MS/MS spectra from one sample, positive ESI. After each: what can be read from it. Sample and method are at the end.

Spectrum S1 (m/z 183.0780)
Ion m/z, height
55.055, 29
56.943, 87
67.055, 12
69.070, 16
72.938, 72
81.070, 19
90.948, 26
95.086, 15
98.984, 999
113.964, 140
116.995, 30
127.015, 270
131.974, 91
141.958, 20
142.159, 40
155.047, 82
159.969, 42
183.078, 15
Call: [M+H]+ of C6H15O4P: Triethyl phosphate, CCOP(=O)(OCC)OCC. Confidence 0.96. Retention 5.4 min.
Peak formulas, by exact mass: 183.078 = C6H16O4P+ (precursor) | 155.047 = C4H12O4P+ (C2H4 lost) | 127.015 = C2H8O4P+ (C4H8 lost) | 98.984 = H4O4P+ (C6H12 lost)
Ranked candidates for C6H15O4P [M+H]+: Triethyl phosphate, CCOP(=O)(OCC)OCC, p=0.96 | not listed, p=0.04

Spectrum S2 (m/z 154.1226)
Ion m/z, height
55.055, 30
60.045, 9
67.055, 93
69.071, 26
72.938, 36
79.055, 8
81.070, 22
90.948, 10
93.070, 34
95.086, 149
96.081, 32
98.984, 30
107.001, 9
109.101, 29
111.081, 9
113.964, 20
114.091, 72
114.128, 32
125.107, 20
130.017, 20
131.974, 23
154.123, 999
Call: The ion is C9H16NO+. Confidence 0.97. Retention 5.7 min.
Peak formulas, by exact mass: 154.123 = C9H16NO+ (precursor) | 114.091 = C6H12NO+ (C3H4 lost) | 111.081 = C7H11O+ (C2H5N lost) | 109.101 = C8H13+ (CH3NO lost) | 96.081 = C6H10N+ (C3H6O lost) | 95.086 = C7H11+ (C2H5NO lost) | 93.070 = C7H9+ (C2H7NO lost) | 81.070 = C6H9+ (C3H7NO lost) | 79.055 = C6H7+ (C3H9NO lost) | 69.071 = C5H9+ (C4H7NO lost) | 67.055 = C5H7+ (C4H9NO lost) | 60.045 = C2H6NO+ (C7H10 lost) | 55.055 = C4H7+ (C5H9NO lost)

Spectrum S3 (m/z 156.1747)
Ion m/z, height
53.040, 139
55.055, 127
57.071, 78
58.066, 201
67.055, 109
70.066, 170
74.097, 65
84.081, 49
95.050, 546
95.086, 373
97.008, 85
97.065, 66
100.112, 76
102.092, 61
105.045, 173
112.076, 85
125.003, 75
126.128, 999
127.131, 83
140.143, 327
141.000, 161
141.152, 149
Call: The ion is C10H22N+. Confidence 0.98. Retention 5.9 min.
Peak formulas, by exact mass: 140.143 = C9H18N+ (CH4 lost) | 126.128 = C8H16N+ (C2H6 lost) | 100.112 = C6H14N+ (C4H8 lost) | 84.081 = C5H10N+ (C5H12 lost) | 74.097 = C4H12N+ (C6H10 lost) | 70.066 = C4H8N+ (C6H14 lost) | 67.055 = C5H7+ (C5H15N lost) | 58.066 = C3H8N+ (C7H14 lost) | 57.071 = C4H9+ (C6H13N lost) | 55.055 = C4H7+ | 53.040 = C4H5+

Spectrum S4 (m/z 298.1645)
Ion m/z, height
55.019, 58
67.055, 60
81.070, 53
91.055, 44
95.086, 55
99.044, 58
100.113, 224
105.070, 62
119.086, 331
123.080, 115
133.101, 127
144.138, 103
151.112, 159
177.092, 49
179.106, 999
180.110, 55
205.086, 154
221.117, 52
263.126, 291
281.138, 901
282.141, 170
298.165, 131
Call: The ion is C15H24NO5+. Confidence 1.00. Retention 6.1 min.
Peak formulas, by exact mass: 298.165 = C15H24NO5+ (precursor) | 205.086 = C12H13O3+ (C3H11NO2 lost) | 179.106 = C11H15O2+ | 177.092 = C11H13O2+ | 151.112 = C10H15O+ | 133.101 = C10H13+ | 123.080 = C8H11O+ | 119.086 = C9H11+ | 105.070 = C8H9+ | 99.044 = C5H7O2+ | 95.086 = C7H11+ | 91.055 = C7H7+ | 81.070 = C6H9+ | 67.055 = C5H7+ | 55.019 = C3H3O+

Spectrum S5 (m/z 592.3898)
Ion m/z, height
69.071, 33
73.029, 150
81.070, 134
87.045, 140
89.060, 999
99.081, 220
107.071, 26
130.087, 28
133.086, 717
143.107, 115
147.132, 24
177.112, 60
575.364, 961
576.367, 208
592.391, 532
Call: Ion C26H58NO13+, likely [M+NH4]+ of C26H54O13; structure open. Confidence 0.96. Retention 6.1 min.
Peak formulas, by exact mass: 592.391 = C26H58NO13+ (precursor) | 575.364 = C26H55O13+ (NH3 lost) | 177.112 = C8H17O4+ | 143.107 = C8H15O2+ | 133.086 = C6H13O3+ | 99.081 = C6H11O+ | 89.060 = C4H9O2+ | 87.045 = C4H7O2+ | 81.070 = C6H9+ | 73.029 = C3H5O2+
Ranked candidates for C26H54O13 [M+NH4]+: CCC(CO)(COCCOCCOCCOCCOCCO)COCCOCCOCCOCCOCCO (in silico), p=0.14 | OCCOCCOCCOCCOCCOCCCCOCCOCCOCCOCCOCCOCCO, p=0.04 | not listed, p=0.82

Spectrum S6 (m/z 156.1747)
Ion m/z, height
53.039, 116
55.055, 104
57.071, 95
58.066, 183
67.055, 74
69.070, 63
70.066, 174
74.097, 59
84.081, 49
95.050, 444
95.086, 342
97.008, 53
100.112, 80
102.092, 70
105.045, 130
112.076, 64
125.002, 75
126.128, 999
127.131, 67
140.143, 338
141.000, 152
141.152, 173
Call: The ion is C10H22N+. Confidence 0.98. Retention 6.3 min.
Peak formulas, by exact mass: 140.143 = C9H18N+ (CH4 lost) | 126.128 = C8H16N+ (C2H6 lost) | 100.112 = C6H14N+ (C4H8 lost) | 84.081 = C5H10N+ (C5H12 lost) | 74.097 = C4H12N+ (C6H10 lost) | 70.066 = C4H8N+ (C6H14 lost) | 69.070 = C5H9+ (C5H13N lost) | 67.055 = C5H7+ (C5H15N lost) | 58.066 = C3H8N+ (C7H14 lost) | 57.071 = C4H9+ (C6H13N lost) | 55.055 = C4H7+ | 53.039 = C4H5+

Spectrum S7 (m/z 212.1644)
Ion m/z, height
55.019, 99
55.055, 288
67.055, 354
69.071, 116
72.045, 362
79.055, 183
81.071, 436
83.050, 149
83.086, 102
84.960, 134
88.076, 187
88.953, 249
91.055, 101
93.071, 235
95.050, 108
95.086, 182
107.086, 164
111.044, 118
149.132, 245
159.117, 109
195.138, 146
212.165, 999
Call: The ion is C12H22NO2+. Confidence 0.99. Retention 7.4 min.
Peak formulas, by exact mass: 212.165 = C12H22NO2+ (precursor) | 195.138 = C12H19O2+ (NH3 lost) | 159.117 = C12H15+ (2 H2O + NH3 lost) | 149.132 = C11H17+ (CH5NO2 lost) | 111.044 = C6H7O2+ | 107.086 = C8H11+ | 95.086 = C7H11+ | 95.050 = C6H7O+ | 93.071 = C7H9+ | 91.055 = C7H7+ | 88.076 = C4H10NO+ | 83.086 = C6H11+ | 83.050 = C5H7O+ | 81.071 = C6H9+ | 79.055 = C6H7+ | 72.045 = C3H6NO+ | 69.071 = C5H9+ | 67.055 = C5H7+ | 55.055 = C4H7+ | 55.019 = C3H3O+

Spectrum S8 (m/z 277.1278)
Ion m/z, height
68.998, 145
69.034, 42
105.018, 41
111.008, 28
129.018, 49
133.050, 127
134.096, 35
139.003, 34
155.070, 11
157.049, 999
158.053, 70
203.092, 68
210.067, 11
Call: [M+H]+, C12H20O7, C(=O)(CC(O)(CC(=O)OCC)C(=O)OCC)OCC, Triethyl citrate [level 2]. Retention 7.7 min.
Peak formulas, by exact mass: 203.092 = C9H15O5+ (C3H6O2 lost) | 157.049 = C7H9O4+ | 133.050 = C5H9O4+ | 129.018 = C5H5O4+ | 111.008 = C5H3O3+ | 105.018 = C3H5O4+ | 68.998 = C3HO2+

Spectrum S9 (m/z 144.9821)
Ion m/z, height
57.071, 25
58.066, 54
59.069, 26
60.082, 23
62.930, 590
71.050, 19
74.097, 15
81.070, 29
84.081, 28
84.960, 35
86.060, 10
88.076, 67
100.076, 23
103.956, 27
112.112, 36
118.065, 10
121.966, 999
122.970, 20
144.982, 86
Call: Unassigned. Retention 7.9 min.

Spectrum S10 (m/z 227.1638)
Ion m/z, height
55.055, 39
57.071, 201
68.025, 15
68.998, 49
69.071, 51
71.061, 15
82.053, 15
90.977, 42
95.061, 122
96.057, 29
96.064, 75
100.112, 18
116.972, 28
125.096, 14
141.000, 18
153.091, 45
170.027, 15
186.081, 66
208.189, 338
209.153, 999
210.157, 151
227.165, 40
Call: Ion C13H23O3+, likely [M+H]+ of C13H22O3; structure open. Confidence 0.97. Retention 8.0 min.
Peak formulas, by exact mass: 227.165 = C13H23O3+ (precursor) | 209.153 = C13H21O2+ (H2O lost) | 153.091 = C9H13O2+ (C4H10O lost) | 69.071 = C5H9+ | 68.998 = C3HO2+ | 57.071 = C4H9+

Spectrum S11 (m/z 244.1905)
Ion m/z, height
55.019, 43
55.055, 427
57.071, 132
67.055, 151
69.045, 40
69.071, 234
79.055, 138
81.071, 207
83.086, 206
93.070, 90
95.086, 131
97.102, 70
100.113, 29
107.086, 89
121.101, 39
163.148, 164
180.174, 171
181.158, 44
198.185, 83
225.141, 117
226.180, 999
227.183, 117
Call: Ion C13H26NO3+, likely [M+H]+ of C13H25NO3; structure open. Confidence 0.98. Retention 8.4 min.
Peak formulas, by exact mass: 226.180 = C13H24NO2+ (H2O lost) | 198.185 = C12H24NO+ (CH2O2 lost) | 181.158 = C12H21O+ (CH5NO2 lost) | 180.174 = C12H22N+ (CH2O2 + H2O lost) | 163.148 = C12H19+ (CH7NO3 lost) | 107.086 = C8H11+ | 97.102 = C7H13+ | 95.086 = C7H11+ | 93.070 = C7H9+ | 83.086 = C6H11+ | 81.071 = C6H9+ | 79.055 = C6H7+ | 69.071 = C5H9+ | 67.055 = C5H7+ | 57.071 = C4H9+ | 55.055 = C4H7+ | 55.019 = C3H3O+

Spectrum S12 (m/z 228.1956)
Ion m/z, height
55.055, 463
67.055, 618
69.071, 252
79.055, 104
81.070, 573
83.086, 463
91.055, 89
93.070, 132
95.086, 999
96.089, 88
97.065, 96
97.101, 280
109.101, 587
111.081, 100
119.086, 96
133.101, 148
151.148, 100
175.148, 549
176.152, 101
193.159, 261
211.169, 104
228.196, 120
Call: Tentative composition C13H26NO2+. Confidence 0.86. Retention 9.9 min.
Peak formulas, by exact mass: 228.196 = C13H26NO2+ (precursor) | 211.169 = C13H23O2+ (NH3 lost) | 193.159 = C13H21O+ (H2O + NH3 lost) | 175.148 = C13H19+ (2 H2O + NH3 lost) | 151.148 = C11H19+ (C2H7NO2 lost) | 133.101 = C10H13+ (C3H13NO2 lost) | 119.086 = C9H11+ | 111.081 = C7H11O+ | 109.101 = C8H13+ | 97.101 = C7H13+ | 97.065 = C6H9O+ | 95.086 = C7H11+ | 93.070 = C7H9+ | 91.055 = C7H7+ | 83.086 = C6H11+ | 81.070 = C6H9+ | 79.055 = C6H7+ | 69.071 = C5H9+ | 67.055 = C5H7+ | 55.055 = C4H7+

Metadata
Study organism: Water
Study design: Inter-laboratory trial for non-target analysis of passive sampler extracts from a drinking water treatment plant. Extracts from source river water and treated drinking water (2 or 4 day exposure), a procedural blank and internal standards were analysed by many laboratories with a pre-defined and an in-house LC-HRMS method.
Material: drinking water passive sampler extract
Method: pre-defined method, reversed-phase LC-HRMS
Keywords: Network
